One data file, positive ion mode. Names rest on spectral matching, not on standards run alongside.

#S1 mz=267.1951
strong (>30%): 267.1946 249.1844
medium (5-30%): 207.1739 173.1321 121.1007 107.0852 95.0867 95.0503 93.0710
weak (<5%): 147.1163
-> Likely formula C16H26O3 ([M+H]+, ion C16H27O3+). Retention time: 474 s.
Peak assignments: 267.1946 C16H27O3+ precursor; 249.1844 C16H25O2+ (loss of H2O); 207.1739 C14H23O+ (loss of C2H4O2); 173.1321 C13H17+ (loss of C3H10O3); 147.1163 C11H15+ (loss of C5H12O3); 121.1007 C9H13+ (loss of C7H14O3); 107.0852 C8H11+ (loss of C8H16O3)

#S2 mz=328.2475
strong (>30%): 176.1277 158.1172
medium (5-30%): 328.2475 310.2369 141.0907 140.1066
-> [M+H]+ of C18H33NO4; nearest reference CC(C)CC1NC(=O)CCCCCCCC(C)OC(=O)CC1O, or a close isomer. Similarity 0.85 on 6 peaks. Retention time: 471 s.
Peak assignments: 328.2475 C18H34NO4+ precursor; 310.2369 C18H32NO3+ (loss of H2O); 176.1277 C8H18NO3+ (loss of C10H16O); 158.1172 C8H16NO2+ (loss of C10H18O2); 140.1066 C8H14NO+ (loss of C10H20O3)

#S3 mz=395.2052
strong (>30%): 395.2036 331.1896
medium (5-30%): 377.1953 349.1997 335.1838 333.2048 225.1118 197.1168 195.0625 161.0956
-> C21H31O7+ fits the precursor and fragments; [M+H]+ of C21H30O7. Structure not assigned. Retention time: 472 s.
Peak assignments: 395.2036 C21H31O7+ precursor; 377.1953 C21H29O6+ (loss of H2O); 349.1997 C20H29O5+ (loss of CH2O2); 335.1838 C19H27O5+ (loss of C2H4O2); 333.2048 C20H29O4+ (loss of CH2O3); 331.1896 C20H27O4+ (loss of CH2O2 + H2O); 225.1118 C12H17O4+ (loss of C9H14O3); 197.1168 C11H17O3+ (loss of C10H14O4); 161.0956 C11H13O+

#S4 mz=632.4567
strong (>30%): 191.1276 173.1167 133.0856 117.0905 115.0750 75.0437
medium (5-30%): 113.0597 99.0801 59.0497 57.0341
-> Likely formula C30H62O12 ([M+NH4]+, ion C30H66NO12+). Retention time: 427 s.
Peak assignments: 191.1276 C9H19O4+; 173.1167 C9H17O3+; 133.0856 C6H13O3+; 117.0905 C6H13O2+; 115.0750 C6H11O2+; 113.0597 C6H9O2+; 99.0801 C6H11O+; 75.0437 C3H7O2+; 59.0497 C3H7O+; 57.0341 C3H5O+

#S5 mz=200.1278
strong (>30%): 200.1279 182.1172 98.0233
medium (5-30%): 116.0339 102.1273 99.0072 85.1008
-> Likely formula C10H17NO3 ([M+H]+, ion C10H18NO3+). Retention time: 382 s.
Peak assignments: 200.1279 C10H18NO3+ precursor; 182.1172 C10H16NO2+ (loss of H2O); 116.0339 C4H6NO3+ (loss of C6H12); 102.1273 C6H16N+ (loss of C4H2O3); 99.0072 C4H3O3+ (loss of C6H15N); 98.0233 C4H4NO2+ (loss of C6H14O); 85.1008 C6H13+ (loss of C4H5NO3)
Possible structures for C10H17NO3 [M+H]+ (probability): 0.13 4-(hexylamino)-4-oxobut-2-enoic acid, CCCCCCNC(=O)C=CC(=O)O; 0.03 4-(2-ethylbutylamino)-4-oxobut-2-enoic acid, CCC(CC)CNC(=O)C=CC(=O)O; 0.84 other

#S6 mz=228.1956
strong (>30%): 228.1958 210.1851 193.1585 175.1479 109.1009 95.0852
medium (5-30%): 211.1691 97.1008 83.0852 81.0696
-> Composition C13H26NO2+; not identified further. Class: Fatty Acyls. Retention time: 429 s.
Peak assignments: 228.1958 C13H26NO2+ precursor; 211.1691 C13H23O2+ (loss of NH3); 210.1851 C13H24NO+ (loss of H2O); 193.1585 C13H21O+ (loss of H2O + NH3); 175.1479 C13H19+ (loss of 2 H2O + NH3); 109.1009 C8H13+ (loss of C5H13NO2); 97.1008 C7H13+ (loss of C6H13NO2); 95.0852 C7H11+ (loss of C6H15NO2); 83.0852 C6H11+ (loss of C7H15NO2); 81.0696 C6H9+ (loss of C7H17NO2)

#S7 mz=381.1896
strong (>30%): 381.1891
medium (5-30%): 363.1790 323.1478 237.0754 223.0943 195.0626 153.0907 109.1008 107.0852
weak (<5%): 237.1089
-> Likely formula C20H28O7 ([M+H]+, ion C20H29O7+). Retention time: 411 s.
Peak assignments: 381.1891 C20H29O7+ precursor; 363.1790 C20H27O6+ (loss of H2O); 323.1478 C17H23O6+ (loss of C3H6O); 237.0754 C12H13O5+ (loss of C8H16O2); 153.0907 C9H13O2+; 109.1008 C8H13+; 107.0852 C8H11+

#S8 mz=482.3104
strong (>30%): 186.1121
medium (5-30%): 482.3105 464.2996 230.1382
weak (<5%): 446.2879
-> Composition C26H44NO7+; not identified further. Retention time: 374 s.
Peak assignments: 482.3105 C26H44NO7+ precursor; 464.2996 C26H42NO6+ (loss of H2O); 446.2879 C26H40NO5+ (loss of 2 H2O); 230.1382 C11H20NO4+; 186.1121 C9H16NO3+

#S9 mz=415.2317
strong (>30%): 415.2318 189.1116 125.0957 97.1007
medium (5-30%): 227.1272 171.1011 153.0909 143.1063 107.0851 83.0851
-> Composition C21H35O8+; not identified further. Retention time: 409 s.
Peak assignments: 415.2318 C21H35O8+ precursor; 227.1272 C12H19O4+ (loss of C9H16O4); 189.1116 C9H17O4+; 171.1011 C9H15O3+; 153.0909 C9H13O2+; 143.1063 C8H15O2+; 125.0957 C8H13O+; 107.0851 C8H11+; 97.1007 C7H13+; 83.0851 C6H11+

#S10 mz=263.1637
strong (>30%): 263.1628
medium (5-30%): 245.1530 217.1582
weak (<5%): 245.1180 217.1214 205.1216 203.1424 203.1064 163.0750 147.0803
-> Composition C16H23O3+; not identified further. Retention time: 393 s.
Peak assignments: 263.1628 C16H23O3+ precursor; 245.1530 C16H21O2+ (loss of H2O); 217.1582 C15H21O+ (loss of CH2O2); 217.1214 C14H17O2+ (loss of C2H6O); 205.1216 C13H17O2+ (loss of C3H6O); 203.1424 C14H19O+ (loss of C2H4O2); 203.1064 C13H15O2+ (loss of C3H8O); 163.0750 C10H11O2+ (loss of C6H12O); 147.0803 C10H11O+ (loss of C6H12O2)

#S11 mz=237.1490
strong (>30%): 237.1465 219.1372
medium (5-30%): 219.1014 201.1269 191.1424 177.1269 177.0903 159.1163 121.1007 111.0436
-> Unknown. Retention time: 365 s.

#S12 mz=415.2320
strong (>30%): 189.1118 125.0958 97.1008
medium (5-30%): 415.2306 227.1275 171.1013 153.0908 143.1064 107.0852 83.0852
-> Composition C21H35O8+; not identified further. Retention time: 415 s.
Peak assignments: 415.2306 C21H35O8+ precursor; 227.1275 C12H19O4+ (loss of C9H16O4); 189.1118 C9H17O4+; 171.1013 C9H15O3+; 153.0908 C9H13O2+; 143.1064 C8H15O2+; 125.0958 C8H13O+; 107.0852 C8H11+; 97.1008 C7H13+; 83.0852 C6H11+

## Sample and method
Source given for the study: environmental samples
MS platform: LTQ Orbitrap Elite
Sample: material: sea spray aerosol on filter
Project: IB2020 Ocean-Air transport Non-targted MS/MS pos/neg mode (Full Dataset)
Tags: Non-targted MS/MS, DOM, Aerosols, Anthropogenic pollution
